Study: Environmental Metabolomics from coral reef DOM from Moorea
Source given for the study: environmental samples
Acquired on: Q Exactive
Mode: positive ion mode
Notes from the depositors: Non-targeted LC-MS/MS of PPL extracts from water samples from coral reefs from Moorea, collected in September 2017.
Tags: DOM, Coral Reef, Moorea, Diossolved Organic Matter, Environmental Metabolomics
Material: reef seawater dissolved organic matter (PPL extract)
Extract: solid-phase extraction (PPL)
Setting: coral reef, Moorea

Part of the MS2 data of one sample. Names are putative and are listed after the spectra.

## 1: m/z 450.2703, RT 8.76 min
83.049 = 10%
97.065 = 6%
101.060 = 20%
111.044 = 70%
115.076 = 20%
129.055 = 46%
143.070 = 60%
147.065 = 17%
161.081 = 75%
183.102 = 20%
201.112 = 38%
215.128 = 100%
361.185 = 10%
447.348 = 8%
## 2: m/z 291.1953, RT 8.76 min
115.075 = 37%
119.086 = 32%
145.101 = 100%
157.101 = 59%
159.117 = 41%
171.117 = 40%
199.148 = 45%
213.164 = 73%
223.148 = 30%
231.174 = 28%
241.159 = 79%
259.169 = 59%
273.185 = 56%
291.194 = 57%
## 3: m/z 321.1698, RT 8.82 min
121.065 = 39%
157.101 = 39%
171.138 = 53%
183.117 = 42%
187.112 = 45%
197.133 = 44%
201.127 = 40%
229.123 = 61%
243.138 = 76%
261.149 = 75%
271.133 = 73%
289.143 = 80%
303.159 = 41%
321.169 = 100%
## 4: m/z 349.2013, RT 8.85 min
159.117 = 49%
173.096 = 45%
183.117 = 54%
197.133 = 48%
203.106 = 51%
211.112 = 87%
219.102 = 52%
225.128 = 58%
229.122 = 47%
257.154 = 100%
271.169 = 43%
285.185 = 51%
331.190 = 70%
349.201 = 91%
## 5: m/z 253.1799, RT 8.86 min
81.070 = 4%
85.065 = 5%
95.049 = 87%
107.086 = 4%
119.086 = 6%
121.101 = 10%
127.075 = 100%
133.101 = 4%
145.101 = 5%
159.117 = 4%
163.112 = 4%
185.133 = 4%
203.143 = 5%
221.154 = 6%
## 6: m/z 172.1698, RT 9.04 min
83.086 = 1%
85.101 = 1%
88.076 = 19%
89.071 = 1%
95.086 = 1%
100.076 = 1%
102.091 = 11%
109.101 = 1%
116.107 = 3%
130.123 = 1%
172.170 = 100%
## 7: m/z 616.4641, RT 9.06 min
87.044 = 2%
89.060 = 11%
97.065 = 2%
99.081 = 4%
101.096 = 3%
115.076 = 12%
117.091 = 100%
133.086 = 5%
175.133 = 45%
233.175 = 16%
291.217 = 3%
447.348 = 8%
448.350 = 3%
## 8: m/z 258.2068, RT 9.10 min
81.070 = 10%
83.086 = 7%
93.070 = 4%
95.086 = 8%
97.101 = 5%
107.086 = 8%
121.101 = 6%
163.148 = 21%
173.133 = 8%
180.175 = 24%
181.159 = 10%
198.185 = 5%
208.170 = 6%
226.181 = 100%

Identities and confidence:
1 (450.2703): Ion C21H40NO9+, likely [M+NH4]+ of C21H36O9; structure open.
Fragment ions: m/z 215.128 C11H19O4+ | m/z 201.112 C10H17O4+ | m/z 183.102 C10H15O3+ | m/z 161.081 C7H13O4+ | m/z 147.065 C6H11O4+ | m/z 143.070 C7H11O3+ | m/z 129.055 C6H9O3+ | m/z 115.076 C6H11O2+ | m/z 111.044 C6H7O2+ | m/z 101.060 C5H9O2+ | m/z 97.065 C6H9O+ | m/z 83.049 C5H7O+
2 (291.1953): Ion formula C18H27O3+; adduct and structure open.
Fragment ions: m/z 291.194 precursor | m/z 273.185 C18H25O2+ (loss of H2O) | m/z 259.169 C17H23O2+ (loss of CH4O) | m/z 241.159 C17H21O+ (loss of CH6O2) | m/z 231.174 C16H23O+ (loss of C2H4O2) | m/z 223.148 C17H19+ (loss of CH8O3) | m/z 213.164 C16H21+ (loss of C2H6O3) | m/z 199.148 C15H19+ (loss of C3H8O3) | m/z 171.117 C13H15+ (loss of C5H12O3) | m/z 159.117 C12H15+ (loss of C6H12O3) | m/z 157.101 C12H13+ (loss of C6H14O3) | m/z 145.101 C11H13+ (loss of C7H14O3) | m/z 119.086 C9H11+ (loss of C9H16O3) | m/z 115.075 C6H11O2+ (loss of C12H16O)
3 (321.1698): Ion C18H25O5+, likely [M+H]+ of C18H24O5; structure open.
Fragment ions: m/z 321.169 precursor | m/z 303.159 C18H23O4+ (loss of H2O) | m/z 289.143 C17H21O4+ (loss of CH4O) | m/z 271.133 C17H19O3+ (loss of CH6O2) | m/z 261.149 C16H21O3+ (loss of C2H4O2) | m/z 243.138 C16H19O2+ (loss of C2H6O3) | m/z 229.123 C15H17O2+ (loss of C3H8O3) | m/z 201.127 C14H17O+ (loss of C4H8O4) | m/z 197.133 C15H17+ (loss of C3H8O5) | m/z 187.112 C13H15O+ (loss of C5H10O4) | m/z 183.117 C14H15+ (loss of C4H10O5) | m/z 171.138 C10H19O2+ (loss of C8H6O3) | m/z 157.101 C12H13+ (loss of C6H12O5) | m/z 121.065 C8H9O+
4 (349.2013): Ion formula C20H29O5+; adduct and structure open.
Fragment ions: m/z 349.201 precursor | m/z 331.190 C20H27O4+ (loss of H2O) | m/z 285.185 C19H25O2+ (loss of CH2O2 + H2O) | m/z 271.169 C18H23O2+ (loss of C2H6O3) | m/z 257.154 C17H21O2+ (loss of C3H8O3) | m/z 229.122 C15H17O2+ (loss of C5H12O3) | m/z 219.102 C13H15O3+ (loss of C7H14O2) | m/z 203.106 C13H15O2+ (loss of C7H14O3) | m/z 197.133 C15H17+ (loss of C5H12O5) | m/z 183.117 C14H15+ (loss of C6H14O5) | m/z 173.096 C12H13O+ (loss of C8H16O4) | m/z 159.117 C12H15+ (loss of C8H14O5)
5 (253.1799): Ion formula C15H25O3+; adduct and structure open.
Fragment ions: m/z 221.154 C14H21O2+ (loss of CH4O) | m/z 203.143 C14H19O+ (loss of CH6O2) | m/z 185.133 C14H17+ (loss of CH8O3) | m/z 133.101 C10H13+ (loss of C5H12O3) | m/z 127.075 C7H11O2+ (loss of C8H14O) | m/z 121.101 C9H13+ (loss of C6H12O3) | m/z 119.086 C9H11+ (loss of C6H14O3) | m/z 95.049 C6H7O+ (loss of C9H18O2) | m/z 85.065 C5H9O+ (loss of C10H16O2) | m/z 81.070 C6H9+ (loss of C9H16O3)
6 (172.1698): Ion C10H22NO+, likely [M+H]+ of C10H21NO; structure open.
Ranked candidates for C10H21NO [M+H]+: Decanamide, CCCCCCCCCC(N)=O 0.20 | none of these 0.80
Fragment ions: m/z 172.170 precursor | m/z 116.107 C6H14NO+ (loss of C4H8) | m/z 102.091 C5H12NO+ (loss of C5H10) | m/z 100.076 C5H10NO+ (loss of C5H12) | m/z 95.086 C7H11+ (loss of C3H11NO) | m/z 88.076 C4H10NO+ (loss of C6H12) | m/z 85.101 C6H13+ (loss of C4H9NO)
7 (616.4641): PPG (10), CC(O)COC(C)COC(C)COC(C)COC(C)COC(C)COC(C)COC(C)COC(C)COC(C)CO or a close isomer (C30H62O11, [M+NH4]+). Likely class: Organooxygen compounds.
Ranked candidates for C30H62O11 [M+NH4]+: PPG (10), CC(O)COC(C)COC(C)COC(C)COC(C)COC(C)COC(C)COC(C)COC(C)COC(C)CO 0.47 | CC(O)COC(C)COC(C)COC(C)COC(C)COCC(C)OCC(C)OCC(C)OCC(C)OCC(C)O 0.10 | none of these 0.43
Fragment ions: m/z 233.175 C12H25O4+ | m/z 175.133 C9H19O3+ | m/z 133.086 C6H13O3+ | m/z 117.091 C6H13O2+ | m/z 115.076 C6H11O2+ | m/z 99.081 C6H11O+ | m/z 89.060 C4H9O2+
8 (258.2068): Ion C14H28NO3+, likely [M+H]+ of C14H27NO3; structure open. Likely class: Fatty Acyls.
Ranked candidates for C14H27NO3 [M+H]+: COC(=O)CCCCCCCCCCCC(N)=O (in silico) 0.09 | 14-amino-14-oxotetradecanoic acid, NC(=O)CCCCCCCCCCCCC(=O)O (in silico) 0.03 | none of these 0.88
Fragment ions: m/z 226.181 C13H24NO2+ (loss of CH4O) | m/z 208.170 C13H22NO+ (loss of CH6O2) | m/z 198.185 C12H24NO+ (loss of C2H4O2) | m/z 181.159 C12H21O+ (loss of C2H7NO2) | m/z 180.175 C12H22N+ (loss of C2H6O3) | m/z 173.133 C13H17+ (loss of CH11NO3) | m/z 163.148 C12H19+ (loss of C2H9NO3) | m/z 121.101 C9H13+ (loss of C5H15NO3) | m/z 107.086 C8H11+ (loss of C6H17NO3) | m/z 97.101 C7H13+ (loss of C7H15NO3) | m/z 95.086 C7H11+ (loss of C7H17NO3) | m/z 83.086 C6H11+ (loss of C8H17NO3) | m/z 81.070 C6H9+ (loss of C8H19NO3)
